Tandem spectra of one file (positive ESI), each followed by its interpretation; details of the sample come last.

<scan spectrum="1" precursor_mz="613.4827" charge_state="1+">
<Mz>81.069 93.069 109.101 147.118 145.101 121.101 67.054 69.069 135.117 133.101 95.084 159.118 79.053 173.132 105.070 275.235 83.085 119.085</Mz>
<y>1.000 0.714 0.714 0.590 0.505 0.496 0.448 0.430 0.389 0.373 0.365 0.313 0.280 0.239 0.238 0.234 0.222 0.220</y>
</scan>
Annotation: Ion formula probably C39H65O5+. Observed at 6.4 min.
Peak assignments: m/z 67.054 C5H7+ | m/z 69.069 C5H9+ | m/z 79.053 C6H7+ | m/z 81.069 C6H9+ | m/z 83.085 C6H11+ | m/z 93.069 C7H9+ | m/z 95.084 C7H11+ | m/z 105.070 C8H9+ | m/z 109.101 C8H13+ | m/z 119.085 C9H11+ | m/z 121.101 C9H13+ | m/z 133.101 C10H13+ | m/z 135.117 C10H15+ | m/z 145.101 C11H13+ | m/z 159.118 C12H15+ | m/z 173.132 C13H17+ | m/z 275.235 C19H31O+

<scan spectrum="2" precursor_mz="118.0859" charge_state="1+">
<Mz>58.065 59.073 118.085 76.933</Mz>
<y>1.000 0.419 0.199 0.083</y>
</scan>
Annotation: Ion formula C5H12NO2+; adduct and structure open. Observed at 9.8 min.
Peak assignments: m/z 58.065 C3H8N+ loss of C2H4O2 | m/z 118.085 precursor

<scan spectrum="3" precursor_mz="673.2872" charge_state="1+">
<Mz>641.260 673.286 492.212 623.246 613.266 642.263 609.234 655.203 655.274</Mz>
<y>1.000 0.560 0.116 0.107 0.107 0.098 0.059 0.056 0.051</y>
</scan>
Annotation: Ion C36H41N4O9+, likely [M+H]+ of C36H40N4O9; structure open. Observed at 3.3 min.
Peak assignments: m/z 609.234 C34H33N4O7+ loss of C2H8O2 | m/z 613.266 C34H37N4O7+ loss of C2H4O2 | m/z 623.246 C35H35N4O7+ loss of CH6O2 | m/z 641.260 C35H37N4O8+ loss of CH4O | m/z 655.274 C36H39N4O8+ loss of H2O | m/z 673.286 precursor

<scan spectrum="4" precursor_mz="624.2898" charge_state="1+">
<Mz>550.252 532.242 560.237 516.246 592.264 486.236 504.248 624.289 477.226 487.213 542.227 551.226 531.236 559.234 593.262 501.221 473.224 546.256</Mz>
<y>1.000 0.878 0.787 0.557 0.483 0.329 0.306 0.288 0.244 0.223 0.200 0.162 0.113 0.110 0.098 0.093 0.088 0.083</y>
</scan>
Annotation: No confident match or formula. Observed at 5.0 min.

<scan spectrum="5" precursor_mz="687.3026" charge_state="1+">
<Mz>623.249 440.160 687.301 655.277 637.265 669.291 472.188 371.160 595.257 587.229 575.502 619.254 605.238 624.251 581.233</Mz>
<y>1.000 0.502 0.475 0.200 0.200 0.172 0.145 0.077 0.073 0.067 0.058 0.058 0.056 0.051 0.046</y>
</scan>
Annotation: Ion C37H43N4O9+, likely [M+H]+ of C37H42N4O9; structure open. Class: Tetrapyrroles and derivatives. Observed at 3.2 min.
Peak assignments: m/z 371.160 C20H23N2O5+ | m/z 440.160 C26H22N3O4+ | m/z 472.188 C27H26N3O5+ | m/z 595.257 C34H35N4O6+ loss of C3H8O3 | m/z 605.238 C35H33N4O6+ loss of C2H10O3 | m/z 619.254 C36H35N4O6+ loss of CH8O3 | m/z 623.249 C35H35N4O7+ loss of C2H8O2 | m/z 637.265 C36H37N4O7+ loss of CH6O2 | m/z 655.277 C36H39N4O8+ loss of CH4O | m/z 669.291 C37H41N4O8+ loss of H2O | m/z 687.301 precursor

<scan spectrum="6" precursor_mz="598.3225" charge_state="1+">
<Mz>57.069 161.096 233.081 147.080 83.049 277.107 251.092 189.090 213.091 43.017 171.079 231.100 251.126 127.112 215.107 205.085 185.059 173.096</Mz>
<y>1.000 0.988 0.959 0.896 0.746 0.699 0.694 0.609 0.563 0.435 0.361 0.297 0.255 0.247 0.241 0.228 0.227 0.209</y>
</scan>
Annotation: Ion C30H48NO11+, likely [M+NH4]+ of C30H44O11; structure open. Observed at 3.5 min.
Chance of each structure for C30H44O11 [M+NH4]+: CC=C(C)C(=O)OC1C(C)=C2C(C1OC(=O)CCCCCCC)C(C)(OC(C)=O)CC(O)C1(O)C2OC(=O)C1(C)O 33% | CC=C(C)C(=O)OC1C(C)=C2C(C1OC(=O)CCCCCCC)C(C)(OC(C)=O)CC1OC(=O)C(C)(O)C1(O)C2O 10% | CCCCCCCC(=O)OC1C(=O)C(C)=C2C1C(C)(OC(C)=O)CC(OC(=O)C(C)CC)C1(O)C2OC(=O)C1(C)O 3% | other 54%
Peak assignments: m/z 43.017 C2H3O+ | m/z 57.069 C4H9+ | m/z 83.049 C5H7O+ | m/z 127.112 C8H15O+ | m/z 147.080 C10H11O+ | m/z 161.096 C11H13O+ | m/z 171.079 C12H11O+ | m/z 173.096 C12H13O+ | m/z 185.059 C12H9O2+ | m/z 189.090 C12H13O2+ | m/z 205.085 C12H13O3+ | m/z 213.091 C14H13O2+ | m/z 215.107 C14H15O2+ | m/z 231.100 C14H15O3+ | m/z 233.081 C13H13O4+ | m/z 251.092 C13H15O5+ | m/z 251.126 C14H19O4+ | m/z 277.107 C15H17O5+

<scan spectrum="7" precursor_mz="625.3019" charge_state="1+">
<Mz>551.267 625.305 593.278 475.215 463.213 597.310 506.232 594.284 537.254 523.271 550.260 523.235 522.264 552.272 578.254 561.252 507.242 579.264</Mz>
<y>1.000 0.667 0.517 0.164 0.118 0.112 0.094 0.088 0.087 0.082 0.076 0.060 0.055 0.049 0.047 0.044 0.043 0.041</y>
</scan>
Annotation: Ion C36H41N4O6+, likely [M+H]+ of C36H40N4O6; structure open. Class: Tetrapyrroles and derivatives. Observed at 6.1 min.
Chance of each structure for C36H40N4O6 [M+H]+: CCC1c2cc3[nH]c4c(c3C)C(=O)C(C(=O)OC)c4c3nc(cc4[nH]c(cc(n2)C1C)c(C(C)=O)c4C)C(C)C3CCC(=O)OC 8% | COC(=O)CCC1=C(C)c2cc3[nH]c(cc3C)cc3[nH]c(cc4nc(cc1n2)C(CCC(=O)OC)=C4C)c(CCC(=O)OC)c3C 4% | other 88%
Peak assignments: m/z 506.232 C33H32NO4+ loss of C3H9N3O2 | m/z 522.264 C34H36NO4+ loss of C2H5N3O2 | m/z 523.235 C31H31N4O4+ loss of C5H10O2 | m/z 523.271 C32H35N4O3+ loss of C4H6O3 | m/z 550.260 C35H36NO5+ loss of CH5N3O | m/z 551.267 C33H35N4O4+ loss of C3H6O2 | m/z 561.252 C34H33N4O4+ loss of C2H8O2 | m/z 593.278 C35H37N4O5+ loss of CH4O | m/z 625.305 precursor

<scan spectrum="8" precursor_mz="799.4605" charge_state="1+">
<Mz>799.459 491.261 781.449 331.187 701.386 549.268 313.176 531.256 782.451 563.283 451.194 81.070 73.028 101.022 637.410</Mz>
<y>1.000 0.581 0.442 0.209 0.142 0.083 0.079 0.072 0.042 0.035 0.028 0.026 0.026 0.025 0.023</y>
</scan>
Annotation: Ion C43H68NaO12+, likely [M+Na]+ of C43H68O12; structure open. Observed at 4.6 min.
Peak assignments: m/z 73.028 C3H5O2+ | m/z 81.070 C6H9+ | m/z 101.022 C4H5O3+ | m/z 313.176 C18H26NaO3+ | m/z 781.449 C43H66NaO11+ loss of H2O | m/z 799.459 precursor

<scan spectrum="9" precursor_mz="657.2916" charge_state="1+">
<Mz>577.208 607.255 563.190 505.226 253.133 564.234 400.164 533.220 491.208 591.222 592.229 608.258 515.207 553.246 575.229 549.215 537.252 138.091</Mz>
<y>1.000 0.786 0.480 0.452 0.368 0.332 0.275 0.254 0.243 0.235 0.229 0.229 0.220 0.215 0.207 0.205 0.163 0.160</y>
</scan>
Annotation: Ion C36H41N4O8+, likely [M+H]+ of C36H40N4O8; structure open. Class: Tetrapyrroles and derivatives. Observed at 3.9 min.
Peak assignments: m/z 138.091 C8H12NO+ | m/z 253.133 C16H17N2O+ | m/z 400.164 C24H22N3O3+ | m/z 505.226 C24H33N4O8+ loss of C12H8 | m/z 515.207 C31H31O7+ loss of C5H10N4O | m/z 533.220 C34H31NO5+• | m/z 537.252 C32H33N4O4+ loss of C4H8O4 | m/z 549.215 C34H31NO6+• | m/z 553.246 C32H33N4O5+ loss of C4H8O3 | m/z 563.190 C34H29NO7+• | m/z 575.229 C34H31N4O5+ loss of C2H10O3 | m/z 577.208 C33H29N4O6+ loss of C3H12O2 | m/z 591.222 C34H31N4O6+ loss of C2H10O2 | m/z 607.255 C35H35N4O6+ loss of CH6O2

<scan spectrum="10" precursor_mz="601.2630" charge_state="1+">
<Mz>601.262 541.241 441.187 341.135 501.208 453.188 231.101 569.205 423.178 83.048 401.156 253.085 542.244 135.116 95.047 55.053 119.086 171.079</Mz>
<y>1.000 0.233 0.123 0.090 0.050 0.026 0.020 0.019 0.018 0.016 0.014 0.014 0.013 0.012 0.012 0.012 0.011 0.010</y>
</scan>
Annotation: Ion C30H42NaO11+, likely [M+Na]+ of C30H42O11; structure open. Observed at 3.4 min.
Peak assignments: m/z 83.048 C5H7O+ | m/z 95.047 C4H8NaO+ | m/z 119.086 C9H11+ | m/z 135.116 C10H15+ | m/z 171.079 C12H11O+ | m/z 231.101 C14H15O3+ | m/z 423.178 C23H28NaO6+ loss of C7H14O5 | m/z 453.188 C24H30NaO7+ loss of C6H12O4 | m/z 601.262 precursor

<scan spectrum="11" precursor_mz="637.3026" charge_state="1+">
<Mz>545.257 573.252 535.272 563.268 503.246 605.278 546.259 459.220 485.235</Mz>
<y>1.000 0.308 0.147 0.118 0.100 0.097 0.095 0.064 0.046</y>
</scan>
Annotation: Ion C37H41N4O6+, likely [M+H]+ of C37H40N4O6; structure open. Class: Tetrapyrroles and derivatives. Observed at 5.8 min.
Chance of each structure for C37H40N4O6 [M+H]+: C=Cc1c(C)c2cc3nc(c(CC(=O)OC)c4nc(cc5[nH]c(cc1[nH]2)c(C)c5CC)C(C)=C4C(=O)OC)C(=CCC(=O)OC)C3C 26% | C=Cc1c(C)c2cc3nc(c(CCC(=O)OC)c4nc(cc5[nH]c(cc1[nH]2)c(C)c5CC)C(C)=C4C(=O)OC)C(CCC(=O)O)=C3C 3% | other 71%
Peak assignments: m/z 459.220 C23H31N4O6+ loss of C14H10 | m/z 503.246 C32H31N4O2+ loss of C5H10O4 | m/z 535.272 C33H35N4O3+ loss of C4H6O3 | m/z 545.257 C34H33N4O3+ loss of C3H8O3 | m/z 563.268 C36H37NO5+• | m/z 573.252 C35H33N4O4+ loss of C2H8O2 | m/z 605.278 C36H37N4O5+ loss of CH4O

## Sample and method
Sample origin: Thapsia garganica
Preparation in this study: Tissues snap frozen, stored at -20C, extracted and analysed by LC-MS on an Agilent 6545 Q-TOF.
Data set: Thapsia Chemical Defense
Tags: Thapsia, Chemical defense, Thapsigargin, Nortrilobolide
